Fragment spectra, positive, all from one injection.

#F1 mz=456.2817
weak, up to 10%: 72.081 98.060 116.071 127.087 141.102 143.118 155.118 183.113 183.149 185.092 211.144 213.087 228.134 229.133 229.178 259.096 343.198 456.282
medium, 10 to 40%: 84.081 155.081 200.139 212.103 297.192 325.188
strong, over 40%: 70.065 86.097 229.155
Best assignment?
C21H38N5O6+; most likely C21H37N5O6 as [M+H]+. No structure assigned. Retention time: 174 s.
Fragment ions: 70.065 = C4H8N+; 72.081 = C4H10N+; 84.081 = C5H10N+; 86.097 = C5H12N+; 116.071 = C5H10NO2+; 127.087 = C6H11N2O+; 143.118 = C7H15N2O+; 155.081 = C7H11N2O2+; 155.118 = C8H15N2O+; 183.113 = C9H15N2O2+; 183.149 = C10H19N2O+; 185.092 = C8H13N2O3+; 200.139 = C9H18N3O2+; 212.103 = C9H14N3O3+; 213.087 = C9H13N2O4+; 228.134 = C10H18N3O3+; 229.155 = C11H21N2O3+; 297.192 = C14H25N4O3+; 325.188 = C15H25N4O4+; 456.282 = C21H38N5O6+ (precursor)

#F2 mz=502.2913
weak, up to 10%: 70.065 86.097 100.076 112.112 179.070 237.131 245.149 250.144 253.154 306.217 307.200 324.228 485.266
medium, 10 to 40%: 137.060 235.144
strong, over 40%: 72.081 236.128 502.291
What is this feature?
C27H40N3O6+; most likely C27H39N3O6 as [M+H]+. No structure assigned. Retention time: 175 s.
Fragment ions: 72.081 = C4H10N+; 100.076 = C5H10NO+; 112.112 = C7H14N+; 137.060 = C8H9O2+; 179.070 = C10H11O3+; 235.144 = C13H19N2O2+; 236.128 = C13H18NO3+; 250.144 = C14H20NO3+; 253.154 = C13H21N2O3+; 306.217 = C17H28N3O2+; 324.228 = C17H30N3O3+; 485.266 = C27H37N2O6+ (loss of NH3); 502.291 = C27H40N3O6+ (precursor)
Possible structures for C27H39N3O6 [M+H]+ (probability): COc1cc(CCC(=O)NCCCCNCCCNC(=O)CCc2ccc(O)c(OC)c2)ccc1O (in silico): 16%; COc1ccc(CCC(=O)NCCCCNCCCNC(=O)CCc2ccc(OC)c(O)c2)cc1O (in silico): 3%; something else: 81%

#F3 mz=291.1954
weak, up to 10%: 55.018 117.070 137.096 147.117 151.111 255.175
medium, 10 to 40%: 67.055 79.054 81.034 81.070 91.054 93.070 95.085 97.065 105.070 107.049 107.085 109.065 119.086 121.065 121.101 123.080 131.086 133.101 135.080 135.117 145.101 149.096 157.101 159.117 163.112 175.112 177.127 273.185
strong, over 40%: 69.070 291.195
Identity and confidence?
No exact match. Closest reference: FA 18:3;O2 ([M+H-H2O]+ 293.2111), shifted by -2.0157 (-H2). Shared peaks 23, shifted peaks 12. Ion formula C18H27O3+. Treat the relationship as a lead only. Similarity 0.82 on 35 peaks. Retention time: 177 s.
Fragment ions: 55.018 = C3H3O+; 67.055 = C5H7+; 69.070 = C5H9+; 79.054 = C6H7+; 81.034 = C5H5O+; 81.070 = C6H9+; 91.054 = C7H7+; 93.070 = C7H9+; 95.085 = C7H11+; 97.065 = C6H9O+; 105.070 = C8H9+; 107.049 = C7H7O+; 107.085 = C8H11+; 109.065 = C7H9O+; 117.070 = C9H9+; 119.086 = C9H11+; 121.065 = C8H9O+; 121.101 = C9H13+; 123.080 = C8H11O+; 131.086 = C10H11+; 133.101 = C10H13+; 135.080 = C9H11O+; 135.117 = C10H15+; 137.096 = C9H13O+; 145.101 = C11H13+; 147.117 = C11H15+; 149.096 = C10H13O+; 151.111 = C10H15O+; 157.101 = C12H13+; 159.117 = C12H15+; 163.112 = C11H15O+; 175.112 = C12H15O+; 177.127 = C12H17O+; 273.185 = C18H25O2+ (loss of H2O); 291.195 = C18H27O3+ (precursor)

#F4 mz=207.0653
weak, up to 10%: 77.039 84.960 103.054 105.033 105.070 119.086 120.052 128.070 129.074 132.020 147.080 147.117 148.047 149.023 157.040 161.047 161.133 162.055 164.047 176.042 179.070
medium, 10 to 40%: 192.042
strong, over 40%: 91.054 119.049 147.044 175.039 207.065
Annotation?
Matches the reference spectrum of Sinapic acid. Formula C11H12O5, ion [M+H-H2O]+, structure COc1cc(C=CC(=O)O)cc(OC)c1O. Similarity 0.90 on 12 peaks. Retention time: 176 s.
Fragment ions: 77.039 = C6H5+ phenyl; 91.054 = C7H7+ benzyl/tropylium; 103.054 = C8H7+; 105.033 = C7H5O+; 119.049 = C8H7O+ (loss of C3H4O3); 147.044 = C9H7O2+ coumaroyl acylium; 149.023 = C8H5O3+ (loss of C3H6O); 175.039 = C10H7O3+ (loss of CH4O); 179.070 = C10H11O3+ (loss of CO); 192.042 = C10H8O4+•; 207.065 = C11H11O4+ (precursor)

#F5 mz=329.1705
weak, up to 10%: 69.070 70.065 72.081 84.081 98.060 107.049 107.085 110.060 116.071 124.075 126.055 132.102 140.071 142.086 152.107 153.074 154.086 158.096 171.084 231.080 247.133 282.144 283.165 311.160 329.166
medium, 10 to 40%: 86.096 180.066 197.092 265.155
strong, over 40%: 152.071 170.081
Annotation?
C15H25N2O6+; most likely C15H24N2O6 as [M+H]+. No structure assigned. Likely class: Carboxylic acids and derivatives. Retention time: 176 s.
Fragment ions: 70.065 = C4H8N+; 84.081 = C5H10N+; 86.096 = C5H12N+; 107.049 = C7H7O+; 124.075 = C7H10NO+; 126.055 = C6H8NO2+; 140.071 = C7H10NO2+; 142.086 = C7H12NO2+; 152.071 = C8H10NO2+; 152.107 = C9H14NO+; 158.096 = C11H12N+; 170.081 = C8H12NO3+; 180.066 = C9H10NO3+; 197.092 = C9H13N2O3+; 265.155 = C14H21N2O3+ (loss of CH2O2 + H2O); 283.165 = C14H23N2O4+ (loss of CH2O2); 311.160 = C15H23N2O5+ (loss of H2O)

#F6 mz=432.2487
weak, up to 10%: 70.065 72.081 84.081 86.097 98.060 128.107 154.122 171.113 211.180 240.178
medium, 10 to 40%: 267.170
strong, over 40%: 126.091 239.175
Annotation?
The ion is C23H34N3O5+. Another ion of the same compound would help confirm this. Retention time: 176 s.
Fragment ions: 70.065 = C4H8N+; 84.081 = C5H10N+; 86.097 = C5H12N+; 126.091 = C7H12NO+; 128.107 = C7H14NO+; 239.175 = C13H23N2O2+; 267.170 = C14H23N2O3+

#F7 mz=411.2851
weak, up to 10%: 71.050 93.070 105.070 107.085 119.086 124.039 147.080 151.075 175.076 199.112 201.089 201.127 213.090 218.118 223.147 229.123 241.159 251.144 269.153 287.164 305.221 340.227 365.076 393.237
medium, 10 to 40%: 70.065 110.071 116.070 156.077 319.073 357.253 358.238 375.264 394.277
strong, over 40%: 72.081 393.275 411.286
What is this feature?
C22H39N2O5+; most likely C22H38N2O5 as [M+H]+. No structure assigned. Retention time: 169 s.
Fragment ions: 70.065 = C4H8N+; 71.050 = C4H7O+; 72.081 = C4H10N+; 107.085 = C8H11+; 116.070 = C5H10NO2+; 119.086 = C9H11+; 124.039 = C6H6NO2+; 147.080 = C10H11O+; 175.076 = C11H11O2+; 199.112 = C14H15O+; 223.147 = C17H19+; 340.227 = C22H30NO2+ (loss of H9NO3); 357.253 = C22H33N2O2+ (loss of 3 H2O); 358.238 = C22H32NO3+ (loss of 2 H2O + NH3); 375.264 = C22H35N2O3+ (loss of 2 H2O); 393.275 = C22H37N2O4+ (loss of H2O); 411.286 = C22H39N2O5+ (precursor)

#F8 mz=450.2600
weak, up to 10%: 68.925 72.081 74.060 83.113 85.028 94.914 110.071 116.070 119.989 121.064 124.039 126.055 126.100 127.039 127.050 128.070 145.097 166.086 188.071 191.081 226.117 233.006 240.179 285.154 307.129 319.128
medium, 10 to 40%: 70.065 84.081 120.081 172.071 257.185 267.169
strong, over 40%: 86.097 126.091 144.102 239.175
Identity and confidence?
C23H36N3O6+; most likely C23H35N3O6 as [M+H]+. No structure assigned. Retention time: 176 s.
Fragment ions: 70.065 = C4H8N+; 72.081 = C4H10N+; 74.060 = C3H8NO+; 84.081 = C5H10N+; 86.097 = C5H12N+; 110.071 = C5H8N3+; 120.081 = C8H10N+; 124.039 = C6H6NO2+; 126.091 = C7H12NO+; 127.050 = C5H7N2O2+; 144.102 = C7H14NO2+; 166.086 = C9H12NO2+; 172.071 = C6H10N3O3+; 188.071 = C11H10NO2+; 191.081 = C10H11N2O2+; 239.175 = C13H23N2O2+; 257.185 = C13H25N2O3+; 267.169 = C14H23N2O3+; 307.129 = C15H19N2O5+

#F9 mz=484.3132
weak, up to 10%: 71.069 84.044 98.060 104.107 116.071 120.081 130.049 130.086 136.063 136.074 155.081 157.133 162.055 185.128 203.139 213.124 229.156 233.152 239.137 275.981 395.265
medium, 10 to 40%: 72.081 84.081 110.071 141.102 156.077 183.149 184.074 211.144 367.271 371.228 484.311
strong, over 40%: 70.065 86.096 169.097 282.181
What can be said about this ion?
C23H42N5O6+; most likely C23H41N5O6 as [M+H]+. No structure assigned. Retention time: 170 s.
Fragment ions: 70.065 = C4H8N+; 72.081 = C4H10N+; 84.081 = C5H10N+; 86.096 = C5H12N+; 98.060 = C5H8NO+; 104.107 = C5H14NO+; 110.071 = C5H8N3+; 116.071 = C5H10NO2+; 120.081 = C8H10N+; 130.086 = C6H12NO2+; 136.063 = C5H6N5+; 141.102 = C7H13N2O+; 155.081 = C7H11N2O2+; 156.077 = C6H10N3O2+; 157.133 = C8H17N2O+; 162.055 = C9H8NO2+; 169.097 = C8H13N2O2+; 183.149 = C10H19N2O+; 185.128 = C9H17N2O2+; 203.139 = C9H19N2O3+; 211.144 = C11H19N2O2+; 213.124 = C10H17N2O3+; 282.181 = C14H24N3O3+; 367.271 = C19H35N4O3+; 371.228 = C17H31N4O5+; 395.265 = C20H35N4O4+ (loss of C3H7NO2); 484.311 = C23H42N5O6+ (precursor)
Possible structures for C23H41N5O6 [M+H]+ (probability): CCC(C)C(N)C(=O)N1CCCC1C(=O)NC(C)C(=O)NC(C(=O)NC(C)C(=O)O)C(C)CC (in silico): 9%; CCC(C)C(NC(=O)C(C)NC(=O)C1CCCN1C(=O)C(N)CC(C)C)C(=O)NC(C)C(=O)O (in silico): 3%; something else: 88%

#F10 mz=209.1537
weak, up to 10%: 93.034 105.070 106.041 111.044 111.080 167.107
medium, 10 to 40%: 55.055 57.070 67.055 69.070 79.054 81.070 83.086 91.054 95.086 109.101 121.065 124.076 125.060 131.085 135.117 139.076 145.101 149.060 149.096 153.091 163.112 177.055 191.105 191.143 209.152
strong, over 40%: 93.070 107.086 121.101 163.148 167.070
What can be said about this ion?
The ion is C13H21O2+. Retention time: 174 s.
Fragment ions: 55.055 = C4H7+; 57.070 = C4H9+; 67.055 = C5H7+; 69.070 = C5H9+; 79.054 = C6H7+; 81.070 = C6H9+; 83.086 = C6H11+; 91.054 = C7H7+; 93.034 = C6H5O+; 93.070 = C7H9+; 95.086 = C7H11+; 105.070 = C8H9+; 107.086 = C8H11+; 109.101 = C8H13+; 111.044 = C6H7O2+ (loss of C7H14); 111.080 = C7H11O+ (loss of C6H10O); 121.065 = C8H9O+ (loss of C5H12O); 121.101 = C9H13+ (loss of C4H8O2); 125.060 = C7H9O2+ (loss of C6H12); 131.085 = C10H11+ (loss of C3H10O2); 135.117 = C10H15+ (loss of C3H6O2); 139.076 = C8H11O2+ (loss of C5H10); 145.101 = C11H13+ (loss of C2H8O2); 149.096 = C10H13O+ (loss of C3H8O); 153.091 = C9H13O2+ (loss of C4H8); 163.112 = C11H15O+ (loss of C2H6O); 163.148 = C12H19+ (loss of CH2O2); 167.107 = C10H15O2+ (loss of C3H6); 191.143 = C13H19O+ (loss of H2O); 209.152 = C13H21O2+ (precursor)

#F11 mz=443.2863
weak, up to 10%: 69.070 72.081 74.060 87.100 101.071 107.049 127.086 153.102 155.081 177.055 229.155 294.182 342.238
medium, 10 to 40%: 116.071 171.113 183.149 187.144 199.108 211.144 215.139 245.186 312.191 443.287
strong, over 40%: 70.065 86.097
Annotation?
C21H39N4O6+; most likely C21H38N4O6 as [M+H]+. No structure assigned. Retention time: 172 s.
Fragment ions: 70.065 = C4H8N+; 74.060 = C3H8NO+; 86.097 = C5H12N+; 116.071 = C5H10NO2+; 155.081 = C7H11N2O2+; 171.113 = C8H15N2O2+; 183.149 = C10H19N2O+; 187.144 = C9H19N2O2+; 199.108 = C9H15N2O3+; 211.144 = C11H19N2O2+; 215.139 = C10H19N2O3+; 229.155 = C11H21N2O3+; 245.186 = C12H25N2O3+; 312.191 = C15H26N3O4+; 342.238 = C17H32N3O4+; 443.287 = C21H39N4O6+ (precursor)

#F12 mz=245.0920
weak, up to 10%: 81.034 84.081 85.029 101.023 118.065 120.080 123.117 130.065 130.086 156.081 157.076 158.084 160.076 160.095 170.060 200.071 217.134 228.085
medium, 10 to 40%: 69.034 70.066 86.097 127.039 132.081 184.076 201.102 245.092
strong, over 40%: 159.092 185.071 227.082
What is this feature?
The ion is C13H13N2O3+. Retention time: 173 s.
Fragment ions: 69.034 = C4H5O+; 70.066 = C4H8N+; 85.029 = C4H5O2+; 101.023 = C4H5O3+; 118.065 = C8H8N+; 120.080 = C8H10N+; 127.039 = C6H7O3+; 132.081 = C9H10N+; 159.092 = C10H11N2+ (loss of C3H2O3); 160.076 = C10H10NO+ (loss of C3H3NO2); 170.060 = C11H8NO+ (loss of C2H5NO2); 184.076 = C12H10NO+ (loss of CH3NO2); 185.071 = C11H9N2O+ (loss of C2H4O2); 200.071 = C12H10NO2+ (loss of CH3NO); 201.102 = C12H13N2O+ (loss of CO2); 227.082 = C13H11N2O2+ (loss of H2O); 245.092 = C13H13N2O3+ (precursor)

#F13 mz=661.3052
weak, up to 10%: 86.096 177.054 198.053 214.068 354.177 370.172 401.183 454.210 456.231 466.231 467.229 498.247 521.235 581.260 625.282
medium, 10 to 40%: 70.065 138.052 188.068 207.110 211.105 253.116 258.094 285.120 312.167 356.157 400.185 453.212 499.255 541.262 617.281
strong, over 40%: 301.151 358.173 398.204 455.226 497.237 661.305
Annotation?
C30H46N4NaO11+; most likely C30H46N4O11 as [M+Na]+. No structure assigned. Likely class: Carboxylic acids and derivatives. Retention time: 178 s.
Fragment ions: 70.065 = C4H8N+; 86.096 = C5H12N+; 138.052 = C5H9NNaO2+; 177.054 = C10H9O3+; 188.068 = C9H11NNaO2+; 198.053 = C10H9NNaO2+; 207.110 = C9H16N2NaO2+; 211.105 = C8H16N2NaO3+; 253.116 = C10H18N2NaO4+; 312.167 = C16H23N3NaO2+; 354.177 = C14H28NO9+; 356.157 = C17H23N3NaO4+; 358.173 = C17H25N3NaO4+; 370.172 = C14H28NO10+; 398.204 = C20H29N3NaO4+; 401.183 = C20H25N4O5+; 466.231 = C24H33N3NaO5+; 521.235 = C25H38NaO10+; 661.305 = C30H46N4NaO11+ (precursor)
Possible structures for C30H46N4O11 [M+Na]+ (probability): CC(C)CC(NC(=O)C(NCC(=O)C(O)C(O)C(O)CO)C(C)O)C(=O)NC(Cc1ccccc1)C(=O)N1CCCC1C(=O)O (in silico): 15%; something else: 85%

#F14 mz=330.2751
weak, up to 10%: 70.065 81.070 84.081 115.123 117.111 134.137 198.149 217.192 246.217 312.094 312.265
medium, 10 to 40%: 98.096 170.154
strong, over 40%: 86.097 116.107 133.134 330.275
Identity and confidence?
C17H36N3O3+; most likely C17H35N3O3 as [M+H]+. No structure assigned. Retention time: 170 s.
Fragment ions: 84.081 = C5H10N+; 86.097 = C5H12N+; 98.096 = C6H12N+; 116.107 = C6H14NO+; 133.134 = C6H17N2O+; 170.154 = C10H20NO+; 198.149 = C11H20NO2+; 330.275 = C17H36N3O3+ (precursor)

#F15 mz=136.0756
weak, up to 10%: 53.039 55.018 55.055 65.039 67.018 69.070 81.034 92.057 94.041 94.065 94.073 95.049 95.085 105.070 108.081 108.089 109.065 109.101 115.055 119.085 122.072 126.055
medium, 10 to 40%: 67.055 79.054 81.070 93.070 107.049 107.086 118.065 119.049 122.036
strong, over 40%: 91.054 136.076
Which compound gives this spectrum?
The ion is C8H10NO+. Retention time: 173 s.
Fragment ions: 53.039 = C4H5+ (loss of C4H5NO); 55.018 = C3H3O+ (loss of C5H7N); 67.018 = C4H3O+ (loss of C4H7N); 67.055 = C5H7+ (loss of C3H3NO); 79.054 = C6H7+ (loss of C2H3NO); 81.034 = C5H5O+ (loss of C3H5N); 81.070 = C6H9+ (loss of C2HNO); 91.054 = C7H7+ (loss of CH3NO); 93.070 = C7H9+ (loss of HNCO); 94.041 = C6H6O+•; 94.065 = C6H8N+ (loss of C2H2O); 95.049 = C6H7O+ (loss of C2H3N); 107.049 = C7H7O+ (loss of CH3N); 108.081 = C7H10N+ (loss of CO); 109.065 = C7H9O+ (loss of HCN); 118.065 = C8H8N+ (loss of H2O); 119.049 = C8H7O+ (loss of NH3); 136.076 = C8H10NO+ (precursor)

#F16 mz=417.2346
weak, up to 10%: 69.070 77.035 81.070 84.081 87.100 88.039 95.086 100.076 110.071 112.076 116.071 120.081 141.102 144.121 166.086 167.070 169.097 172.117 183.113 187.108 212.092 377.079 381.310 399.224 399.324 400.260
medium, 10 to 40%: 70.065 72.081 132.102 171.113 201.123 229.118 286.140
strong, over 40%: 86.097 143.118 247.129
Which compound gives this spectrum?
C18H33N4O7+; most likely C18H32N4O7 as [M+H]+. No structure assigned. Likely class: Polypeptides. Retention time: 173 s.
Fragment ions: 70.065 = C4H8N+; 72.081 = C4H10N+; 86.097 = C5H12N+; 88.039 = C3H6NO2+; 95.086 = C7H11+; 132.102 = C6H14NO2+; 141.102 = C7H13N2O+; 143.118 = C7H15N2O+; 166.086 = C9H12NO2+; 171.113 = C8H15N2O2+; 201.123 = C9H17N2O3+; 212.092 = C10H14NO4+; 229.118 = C10H17N2O4+; 247.129 = C10H19N2O5+; 286.140 = C12H20N3O5+

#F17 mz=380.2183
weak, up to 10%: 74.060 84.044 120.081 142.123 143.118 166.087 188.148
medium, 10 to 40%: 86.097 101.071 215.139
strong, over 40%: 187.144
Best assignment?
C19H30N3O5+; most likely C19H29N3O5 as [M+H]+. No structure assigned. Retention time: 171 s.
Fragment ions: 74.060 = C3H8NO+; 86.097 = C5H12N+; 101.071 = C4H9N2O+; 120.081 = C8H10N+; 142.123 = C8H16NO+; 143.118 = C7H15N2O+; 187.144 = C9H19N2O2+; 215.139 = C10H19N2O3+
Possible structures for C19H29N3O5 [M+H]+ (probability): Thr-Ile-Phe, CCC(C)C(NC(=O)C(N)C(C)O)C(=O)NC(Cc1ccccc1)C(=O)O: 44%; Thr-Leu-Phe, CC(C)CC(NC(=O)C(N)C(C)O)C(=O)NC(Cc1ccccc1)C(=O)O: 7%; something else: 49%

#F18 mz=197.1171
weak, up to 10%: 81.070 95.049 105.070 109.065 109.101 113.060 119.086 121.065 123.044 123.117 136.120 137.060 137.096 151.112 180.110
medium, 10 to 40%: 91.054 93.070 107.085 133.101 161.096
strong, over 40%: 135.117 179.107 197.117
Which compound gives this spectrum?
Loliolide, C11H16O3, [M+H]+, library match (level 2). SMILES CC1(C)CC(O)CC2(C)OC(=O)C=C12. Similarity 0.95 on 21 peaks. Retention time: 178 s.
Fragment ions: 81.070 = C6H9+; 91.054 = C7H7+; 93.070 = C7H9+; 95.049 = C6H7O+; 105.070 = C8H9+ (loss of C3H8O3); 107.085 = C8H11+ (loss of C3H6O3); 109.065 = C7H9O+ (loss of C4H8O2); 109.101 = C8H13+ (loss of C3H4O3); 113.060 = C6H9O2+ (loss of C5H8O); 119.086 = C9H11+ (loss of C2H6O3); 121.065 = C8H9O+ (loss of C3H8O2); 123.044 = C7H7O2+ (loss of C4H10O); 123.117 = C9H15+ (loss of C2H2O3); 133.101 = C10H13+ (loss of CH2O2 + H2O); 135.117 = C10H15+ (loss of CH2O3); 137.060 = C8H9O2+ (loss of C3H8O); 137.096 = C9H13O+ (loss of C2H4O2); 151.112 = C10H15O+ (loss of CH2O2); 161.096 = C11H13O+ (loss of 2 H2O); 179.107 = C11H15O2+ (loss of H2O); 197.117 = C11H17O3+ (precursor)

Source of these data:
Source: Homo sapiens
MS platform: Q Exactive
Preparation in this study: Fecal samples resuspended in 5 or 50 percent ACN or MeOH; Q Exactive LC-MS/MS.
Sample: extract: 5% acetonitrile; material: feces
Title: Fecal characterization test dataset
Tags: feces
